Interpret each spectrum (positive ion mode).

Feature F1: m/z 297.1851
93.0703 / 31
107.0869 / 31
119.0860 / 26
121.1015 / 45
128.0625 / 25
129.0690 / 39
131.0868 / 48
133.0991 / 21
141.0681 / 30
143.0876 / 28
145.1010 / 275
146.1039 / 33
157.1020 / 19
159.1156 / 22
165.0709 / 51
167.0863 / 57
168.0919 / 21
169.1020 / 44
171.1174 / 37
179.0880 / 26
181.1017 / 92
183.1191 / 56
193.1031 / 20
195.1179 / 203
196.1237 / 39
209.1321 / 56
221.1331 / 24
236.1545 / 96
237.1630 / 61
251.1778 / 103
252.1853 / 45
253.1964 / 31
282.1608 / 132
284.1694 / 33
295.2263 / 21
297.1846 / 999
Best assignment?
The ion is C20H25O2+. RT = 5.0 min.
Annotated peaks: 297.1846: C20H25O2+ (precursor); 282.1608: C19H22O2+•; 253.1964: C19H25+; 237.1630: C18H21+; 221.1331: C17H17+; 209.1321: C16H17+; 195.1179: C15H15+; 181.1017: C14H13+; 171.1174: C13H15+; 169.1020: C13H13+; 167.0863: C13H11+; 165.0709: C13H9+; 157.1020: C12H13+; 145.1010: C11H13+; 129.0690: C10H9+; 121.1015: C9H13+; 119.0860: C9H11+; 93.0703: C7H9+

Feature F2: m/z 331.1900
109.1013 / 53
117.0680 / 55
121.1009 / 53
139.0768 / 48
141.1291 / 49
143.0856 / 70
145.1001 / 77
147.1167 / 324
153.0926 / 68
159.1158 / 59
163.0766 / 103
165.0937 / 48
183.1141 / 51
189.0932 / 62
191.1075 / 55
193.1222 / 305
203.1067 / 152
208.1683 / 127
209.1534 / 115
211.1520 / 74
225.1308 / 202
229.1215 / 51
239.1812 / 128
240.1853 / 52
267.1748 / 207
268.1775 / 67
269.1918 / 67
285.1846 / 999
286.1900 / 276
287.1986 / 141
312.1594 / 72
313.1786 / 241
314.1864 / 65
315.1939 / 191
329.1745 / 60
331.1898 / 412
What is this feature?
The ion is C20H27O4+. RT = 5.1 min.
Annotated peaks: 331.1898: C20H27O4+ (precursor); 313.1786: C20H25O3+; 285.1846: C19H25O2+; 267.1748: C19H23O+; 229.1215: C15H17O2+; 209.1534: C13H21O2+; 203.1067: C13H15O2+; 193.1222: C12H17O2+; 191.1075: C12H15O2+; 147.1167: C11H15+; 143.0856: C11H11+; 121.1009: C9H13+; 109.1013: C8H13+

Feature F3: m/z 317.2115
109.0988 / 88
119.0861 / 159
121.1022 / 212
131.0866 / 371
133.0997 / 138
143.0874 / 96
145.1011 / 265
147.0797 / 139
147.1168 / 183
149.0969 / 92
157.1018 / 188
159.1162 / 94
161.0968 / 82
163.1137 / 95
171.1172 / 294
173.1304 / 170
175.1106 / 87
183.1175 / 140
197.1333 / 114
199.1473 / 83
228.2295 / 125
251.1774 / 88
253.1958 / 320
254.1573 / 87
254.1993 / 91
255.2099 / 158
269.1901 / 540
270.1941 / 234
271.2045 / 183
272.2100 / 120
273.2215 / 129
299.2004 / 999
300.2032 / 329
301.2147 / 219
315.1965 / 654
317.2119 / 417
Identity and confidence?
The ion is C20H29O3+. RT = 4.9 min.
Annotated peaks: 317.2119: C20H29O3+ (precursor); 299.2004: C20H27O2+; 273.2215: C19H29O+; 271.2045: C19H27O+; 269.1901: C19H25O+; 255.2099: C19H27+; 253.1958: C19H25+; 199.1473: C15H19+; 197.1333: C15H17+; 183.1175: C14H15+; 171.1172: C13H15+; 161.0968: C11H13O+; 159.1162: C12H15+; 157.1018: C12H13+; 149.0969: C10H13O+; 147.1168: C11H15+; 147.0797: C10H11O+; 145.1011: C11H13+; 121.1022: C9H13+; 119.0861: C9H11+

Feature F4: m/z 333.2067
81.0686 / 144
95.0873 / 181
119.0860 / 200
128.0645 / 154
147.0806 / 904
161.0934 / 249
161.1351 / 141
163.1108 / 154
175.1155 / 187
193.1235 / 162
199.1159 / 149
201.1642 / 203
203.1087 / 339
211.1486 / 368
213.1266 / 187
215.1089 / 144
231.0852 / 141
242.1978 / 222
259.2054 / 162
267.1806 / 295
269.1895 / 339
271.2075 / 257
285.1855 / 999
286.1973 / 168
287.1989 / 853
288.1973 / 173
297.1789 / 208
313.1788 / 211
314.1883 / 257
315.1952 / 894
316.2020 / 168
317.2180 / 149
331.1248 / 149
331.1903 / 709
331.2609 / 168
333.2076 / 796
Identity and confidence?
The ion is C20H29O4+. RT = 5.4 min.
Annotated peaks: 333.2076: C20H29O4+ (precursor); 316.2020: C20H28O3+•; 315.1952: C20H27O3+; 314.1883: C20H26O3+•; 287.1989: C19H27O2+; 285.1855: C19H25O2+; 269.1895: C19H25O+; 259.2054: C18H27O+; 213.1266: C15H17O+; 211.1486: C16H19+; 201.1642: C15H21+; 193.1235: C12H17O2+; 147.0806: C10H11O+; 119.0860: C9H11+

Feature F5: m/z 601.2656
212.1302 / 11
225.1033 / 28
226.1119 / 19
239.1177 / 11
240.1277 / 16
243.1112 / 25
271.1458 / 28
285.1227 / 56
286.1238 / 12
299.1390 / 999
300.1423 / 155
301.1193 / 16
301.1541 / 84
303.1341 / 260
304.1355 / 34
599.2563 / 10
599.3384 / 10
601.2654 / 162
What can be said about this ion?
The ion is C33H37N4O7+. RT = 5.5 min.
Annotated peaks: 601.2654: C33H37N4O7+ (precursor); 303.1341: C16H19N2O4+; 301.1541: C17H21N2O3+; 299.1390: C17H19N2O3+; 285.1227: C16H17N2O3+

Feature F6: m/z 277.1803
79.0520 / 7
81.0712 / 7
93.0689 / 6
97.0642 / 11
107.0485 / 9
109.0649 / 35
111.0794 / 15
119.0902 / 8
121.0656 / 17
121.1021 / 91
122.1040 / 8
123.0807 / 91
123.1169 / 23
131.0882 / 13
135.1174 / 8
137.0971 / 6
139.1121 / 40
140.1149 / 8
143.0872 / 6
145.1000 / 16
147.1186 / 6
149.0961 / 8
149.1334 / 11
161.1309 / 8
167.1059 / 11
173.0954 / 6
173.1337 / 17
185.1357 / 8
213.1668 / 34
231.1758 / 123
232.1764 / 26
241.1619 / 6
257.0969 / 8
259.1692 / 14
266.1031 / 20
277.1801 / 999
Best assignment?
The ion is C17H25O3+. RT = 4.9 min.
Annotated peaks: 277.1801: C17H25O3+ (precursor); 259.1692: C17H23O2+; 231.1758: C16H23O+; 173.0954: C12H13O+; 167.1059: C10H15O2+; 149.1334: C11H17+; 149.0961: C10H13O+; 139.1121: C9H15O+; 137.0971: C9H13O+; 135.1174: C10H15+; 123.1169: C9H15+; 123.0807: C8H11O+; 121.1021: C9H13+; 121.0656: C8H9O+; 109.0649: C7H9O+; 107.0485: C7H7O+; 97.0642: C6H9O+; 93.0689: C7H9+

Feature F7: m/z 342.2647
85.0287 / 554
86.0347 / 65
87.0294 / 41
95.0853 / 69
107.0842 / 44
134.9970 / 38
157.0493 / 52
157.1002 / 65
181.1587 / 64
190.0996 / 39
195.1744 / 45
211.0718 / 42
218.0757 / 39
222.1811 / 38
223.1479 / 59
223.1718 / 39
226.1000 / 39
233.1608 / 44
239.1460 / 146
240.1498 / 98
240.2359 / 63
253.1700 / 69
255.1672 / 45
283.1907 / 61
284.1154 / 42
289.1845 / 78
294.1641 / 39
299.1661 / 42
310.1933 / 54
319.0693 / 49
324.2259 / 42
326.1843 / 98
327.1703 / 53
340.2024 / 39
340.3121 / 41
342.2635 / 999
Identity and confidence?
The ion is C19H36NO4+. RT = 5.7 min.
Annotated peaks: 342.2635: C19H36NO4+ (precursor); 283.1907: C16H27O4+; 195.1744: C13H23O+; 181.1587: C12H21O+; 157.0493: C7H9O4+; 95.0853: C7H11+; 85.0287: C4H5O2+

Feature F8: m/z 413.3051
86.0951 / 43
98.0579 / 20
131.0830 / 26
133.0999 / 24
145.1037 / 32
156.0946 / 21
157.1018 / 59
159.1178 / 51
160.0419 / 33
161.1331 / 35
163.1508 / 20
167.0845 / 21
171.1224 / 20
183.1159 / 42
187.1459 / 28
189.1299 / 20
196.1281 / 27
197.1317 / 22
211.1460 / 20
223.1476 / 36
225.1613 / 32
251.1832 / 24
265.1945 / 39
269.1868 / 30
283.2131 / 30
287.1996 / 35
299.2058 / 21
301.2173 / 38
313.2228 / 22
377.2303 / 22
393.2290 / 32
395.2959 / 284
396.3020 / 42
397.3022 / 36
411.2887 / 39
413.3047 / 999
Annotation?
Precursor ion composition C27H41O3+; no structure assigned. RT = 5.6 min.
Annotated peaks: 413.3047: C27H41O3+ (precursor); 395.2959: C27H39O2+; 301.2173: C20H29O2+; 287.1996: C19H27O2+; 265.1945: C20H25+; 223.1476: C17H19+; 197.1317: C15H17+; 183.1159: C14H15+; 161.1331: C12H17+; 159.1178: C12H15+; 157.1018: C12H13+

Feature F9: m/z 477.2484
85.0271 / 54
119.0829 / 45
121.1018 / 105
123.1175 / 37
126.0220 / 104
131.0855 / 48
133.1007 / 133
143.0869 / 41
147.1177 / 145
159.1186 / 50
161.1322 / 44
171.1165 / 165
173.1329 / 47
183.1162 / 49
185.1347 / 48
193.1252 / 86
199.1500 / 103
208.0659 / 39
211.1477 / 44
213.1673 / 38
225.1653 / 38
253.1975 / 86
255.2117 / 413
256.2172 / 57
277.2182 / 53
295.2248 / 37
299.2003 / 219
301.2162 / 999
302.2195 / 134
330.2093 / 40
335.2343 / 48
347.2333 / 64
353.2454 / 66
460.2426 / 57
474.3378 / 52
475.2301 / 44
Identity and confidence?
The ion is C26H37O8+. RT = 5.3 min.
Annotated peaks: 301.2162: C20H29O2+; 299.2003: C20H27O2+; 255.2117: C19H27+; 211.1477: C16H19+; 183.1162: C14H15+; 173.1329: C13H17+; 171.1165: C13H15+; 161.1322: C12H17+; 147.1177: C11H15+; 133.1007: C10H13+; 131.0855: C10H11+; 121.1018: C9H13+

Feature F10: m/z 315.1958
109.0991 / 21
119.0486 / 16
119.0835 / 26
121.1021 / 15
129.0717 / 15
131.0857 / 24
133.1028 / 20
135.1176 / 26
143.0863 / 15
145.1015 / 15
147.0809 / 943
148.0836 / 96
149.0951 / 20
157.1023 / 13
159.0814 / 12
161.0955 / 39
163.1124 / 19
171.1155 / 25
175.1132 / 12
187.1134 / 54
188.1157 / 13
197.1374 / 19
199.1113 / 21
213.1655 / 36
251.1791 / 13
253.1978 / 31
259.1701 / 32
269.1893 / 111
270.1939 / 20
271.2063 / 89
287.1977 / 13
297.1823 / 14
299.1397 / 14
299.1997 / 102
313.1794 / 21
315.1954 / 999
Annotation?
The ion is C20H27O3+. RT = 5.4 min.
Annotated peaks: 315.1954: C20H27O3+ (precursor); 271.2063: C19H27O+; 269.1893: C19H25O+; 161.0955: C11H13O+; 147.0809: C10H11O+

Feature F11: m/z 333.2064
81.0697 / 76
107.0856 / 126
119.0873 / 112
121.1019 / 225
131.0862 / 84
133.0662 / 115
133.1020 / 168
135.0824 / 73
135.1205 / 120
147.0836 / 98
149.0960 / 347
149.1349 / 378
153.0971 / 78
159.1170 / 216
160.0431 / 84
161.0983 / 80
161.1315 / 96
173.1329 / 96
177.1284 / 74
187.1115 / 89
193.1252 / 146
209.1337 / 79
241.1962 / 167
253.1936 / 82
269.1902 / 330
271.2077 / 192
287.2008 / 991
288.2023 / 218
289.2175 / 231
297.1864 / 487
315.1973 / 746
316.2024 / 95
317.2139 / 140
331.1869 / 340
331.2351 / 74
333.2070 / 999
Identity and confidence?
The ion is C20H29O4+. RT = 5.9 min.
Annotated peaks: 333.2070: C20H29O4+ (precursor); 315.1973: C20H27O3+; 297.1864: C20H25O2+; 289.2175: C19H29O2+; 287.2008: C19H27O2+; 269.1902: C19H25O+; 241.1962: C18H25+; 187.1115: C13H15O+; 177.1284: C12H17O+; 173.1329: C13H17+; 159.1170: C12H15+; 149.0960: C10H13O+; 133.1020: C10H13+; 131.0862: C10H11+; 121.1019: C9H13+; 107.0856: C8H11+; 81.0697: C6H9+

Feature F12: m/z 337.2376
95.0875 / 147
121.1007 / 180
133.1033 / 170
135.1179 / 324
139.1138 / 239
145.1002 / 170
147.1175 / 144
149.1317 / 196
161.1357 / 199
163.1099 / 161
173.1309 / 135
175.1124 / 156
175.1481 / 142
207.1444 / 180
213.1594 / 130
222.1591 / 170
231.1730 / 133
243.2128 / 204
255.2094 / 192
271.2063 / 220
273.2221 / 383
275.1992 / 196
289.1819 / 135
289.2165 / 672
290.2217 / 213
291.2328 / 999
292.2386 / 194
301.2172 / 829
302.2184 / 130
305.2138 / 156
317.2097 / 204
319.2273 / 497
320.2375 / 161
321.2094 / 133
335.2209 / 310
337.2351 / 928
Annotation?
The ion is C20H33O4+. RT = 5.2 min.
Annotated peaks: 337.2351: C20H33O4+ (precursor); 319.2273: C20H31O3+; 301.2172: C20H29O2+; 291.2328: C19H31O2+; 289.2165: C19H29O2+; 275.1992: C18H27O2+; 273.2221: C19H29O+; 271.2063: C19H27O+; 255.2094: C19H27+; 175.1481: C13H19+; 175.1124: C12H15O+; 149.1317: C11H17+; 147.1175: C11H15+; 121.1007: C9H13+

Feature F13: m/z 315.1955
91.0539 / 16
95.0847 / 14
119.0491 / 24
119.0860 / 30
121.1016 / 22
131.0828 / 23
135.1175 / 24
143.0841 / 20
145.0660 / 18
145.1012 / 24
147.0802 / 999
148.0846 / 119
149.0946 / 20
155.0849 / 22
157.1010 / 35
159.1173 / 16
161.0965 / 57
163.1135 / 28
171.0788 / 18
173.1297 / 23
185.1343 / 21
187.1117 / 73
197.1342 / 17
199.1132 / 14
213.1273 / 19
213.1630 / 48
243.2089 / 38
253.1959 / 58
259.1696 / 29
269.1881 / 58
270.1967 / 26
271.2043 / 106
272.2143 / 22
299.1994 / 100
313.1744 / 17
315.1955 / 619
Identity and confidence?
The ion is C20H27O3+. RT = 5.4 min.
Annotated peaks: 315.1955: C20H27O3+ (precursor); 271.2043: C19H27O+; 253.1959: C19H25+; 213.1630: C16H21+; 187.1117: C13H15O+; 161.0965: C11H13O+; 147.0802: C10H11O+

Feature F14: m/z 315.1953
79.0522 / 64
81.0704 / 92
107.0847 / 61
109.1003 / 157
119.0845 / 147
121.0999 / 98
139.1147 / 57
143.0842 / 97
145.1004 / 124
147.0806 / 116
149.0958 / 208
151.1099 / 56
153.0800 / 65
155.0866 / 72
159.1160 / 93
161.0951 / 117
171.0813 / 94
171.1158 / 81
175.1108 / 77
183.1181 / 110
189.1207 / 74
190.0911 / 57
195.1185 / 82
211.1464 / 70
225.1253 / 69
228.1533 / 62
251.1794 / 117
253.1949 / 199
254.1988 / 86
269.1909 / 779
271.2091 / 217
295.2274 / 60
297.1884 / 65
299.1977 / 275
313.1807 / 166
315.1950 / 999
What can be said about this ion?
The ion is C20H27O3+. RT = 4.8 min.
Annotated peaks: 315.1950: C20H27O3+ (precursor); 269.1909: C19H25O+; 253.1949: C19H25+; 251.1794: C19H23+; 175.1108: C12H15O+; 171.0813: C12H11O+; 161.0951: C11H13O+; 159.1160: C12H15+; 149.0958: C10H13O+; 147.0806: C10H11O+; 145.1004: C11H13+; 109.1003: C8H13+; 107.0847: C8H11+; 81.0704: C6H9+

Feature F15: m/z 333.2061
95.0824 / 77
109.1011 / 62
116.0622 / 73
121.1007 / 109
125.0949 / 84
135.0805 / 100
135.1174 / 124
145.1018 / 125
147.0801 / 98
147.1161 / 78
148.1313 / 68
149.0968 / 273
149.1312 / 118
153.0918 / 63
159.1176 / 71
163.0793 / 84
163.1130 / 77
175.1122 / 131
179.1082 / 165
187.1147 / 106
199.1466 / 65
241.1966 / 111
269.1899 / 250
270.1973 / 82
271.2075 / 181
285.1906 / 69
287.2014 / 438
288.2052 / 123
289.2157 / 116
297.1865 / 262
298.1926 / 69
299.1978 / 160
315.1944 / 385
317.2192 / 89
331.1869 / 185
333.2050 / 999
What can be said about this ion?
The ion is C20H29O4+. RT = 5.8 min.
Annotated peaks: 333.2050: C20H29O4+ (precursor); 315.1944: C20H27O3+; 297.1865: C20H25O2+; 289.2157: C19H29O2+; 287.2014: C19H27O2+; 270.1973: C19H26O+•; 269.1899: C19H25O+; 175.1122: C12H15O+; 159.1176: C12H15+; 153.0918: C9H13O2+; 149.0968: C10H13O+; 147.1161: C11H15+; 147.0801: C10H11O+; 145.1018: C11H13+; 135.1174: C10H15+; 135.0805: C9H11O+; 121.1007: C9H13+; 116.0622: C9H8+•; 109.1011: C8H13+

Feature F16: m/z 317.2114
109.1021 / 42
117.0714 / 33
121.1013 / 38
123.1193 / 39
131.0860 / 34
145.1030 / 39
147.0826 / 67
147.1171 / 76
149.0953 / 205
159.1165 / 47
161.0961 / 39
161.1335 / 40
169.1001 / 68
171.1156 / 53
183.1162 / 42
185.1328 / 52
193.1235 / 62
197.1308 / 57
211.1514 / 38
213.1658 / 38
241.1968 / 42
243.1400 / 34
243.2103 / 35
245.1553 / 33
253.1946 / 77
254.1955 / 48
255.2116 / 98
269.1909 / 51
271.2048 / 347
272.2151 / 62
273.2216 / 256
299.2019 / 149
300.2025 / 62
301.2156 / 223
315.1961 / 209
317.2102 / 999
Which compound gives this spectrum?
The ion is C20H29O3+. RT = 5.8 min.
Annotated peaks: 317.2102: C20H29O3+ (precursor); 299.2019: C20H27O2+; 273.2216: C19H29O+; 272.2151: C19H28O+•; 271.2048: C19H27O+; 269.1909: C19H25O+; 255.2116: C19H27+; 253.1946: C19H25+; 243.2103: C18H27+; 193.1235: C12H17O2+; 185.1328: C14H17+; 183.1162: C14H15+; 161.0961: C11H13O+; 159.1165: C12H15+; 149.0953: C10H13O+; 147.1171: C11H15+; 131.0860: C10H11+; 121.1013: C9H13+; 109.1021: C8H13+

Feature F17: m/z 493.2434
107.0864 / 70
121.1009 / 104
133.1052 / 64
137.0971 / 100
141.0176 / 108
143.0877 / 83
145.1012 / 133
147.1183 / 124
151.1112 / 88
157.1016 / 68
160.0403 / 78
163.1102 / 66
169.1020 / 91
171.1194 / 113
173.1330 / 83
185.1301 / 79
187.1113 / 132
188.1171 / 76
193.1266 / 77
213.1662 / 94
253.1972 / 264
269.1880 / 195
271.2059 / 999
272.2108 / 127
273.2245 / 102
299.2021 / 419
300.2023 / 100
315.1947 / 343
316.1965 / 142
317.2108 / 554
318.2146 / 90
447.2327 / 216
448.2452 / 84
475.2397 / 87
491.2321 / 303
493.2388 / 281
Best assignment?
The ion is C26H37O9+. RT = 5.2 min.
Annotated peaks: 317.2108: C20H29O3+; 315.1947: C20H27O3+; 299.2021: C20H27O2+; 271.2059: C19H27O+; 187.1113: C13H15O+; 173.1330: C13H17+; 169.1020: C13H13+; 157.1016: C12H13+; 151.1112: C10H15O+; 145.1012: C11H13+; 141.0176: C6H5O4+; 137.0971: C9H13O+; 121.1009: C9H13+; 107.0864: C8H11+

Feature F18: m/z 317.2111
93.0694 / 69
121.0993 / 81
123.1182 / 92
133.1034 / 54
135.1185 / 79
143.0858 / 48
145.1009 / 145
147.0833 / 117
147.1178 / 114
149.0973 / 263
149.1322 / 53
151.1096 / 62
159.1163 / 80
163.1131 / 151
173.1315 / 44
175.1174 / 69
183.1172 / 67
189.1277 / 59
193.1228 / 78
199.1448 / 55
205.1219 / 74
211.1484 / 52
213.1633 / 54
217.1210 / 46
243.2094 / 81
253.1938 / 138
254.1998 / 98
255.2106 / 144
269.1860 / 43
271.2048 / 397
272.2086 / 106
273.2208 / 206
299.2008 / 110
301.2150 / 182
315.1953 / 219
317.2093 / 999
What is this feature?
The ion is C20H29O3+. RT = 5.8 min.
Annotated peaks: 317.2093: C20H29O3+ (precursor); 299.2008: C20H27O2+; 273.2208: C19H29O+; 271.2048: C19H27O+; 255.2106: C19H27+; 253.1938: C19H25+; 243.2094: C18H27+; 213.1633: C16H21+; 211.1484: C16H19+; 205.1219: C13H17O2+; 193.1228: C12H17O2+; 189.1277: C13H17O+; 183.1172: C14H15+; 173.1315: C13H17+; 159.1163: C12H15+; 149.1322: C11H17+; 147.1178: C11H15+; 145.1009: C11H13+; 143.0858: C11H11+; 93.0694: C7H9+

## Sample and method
Source: Mus musculus
Acquired on: maXis
Preparation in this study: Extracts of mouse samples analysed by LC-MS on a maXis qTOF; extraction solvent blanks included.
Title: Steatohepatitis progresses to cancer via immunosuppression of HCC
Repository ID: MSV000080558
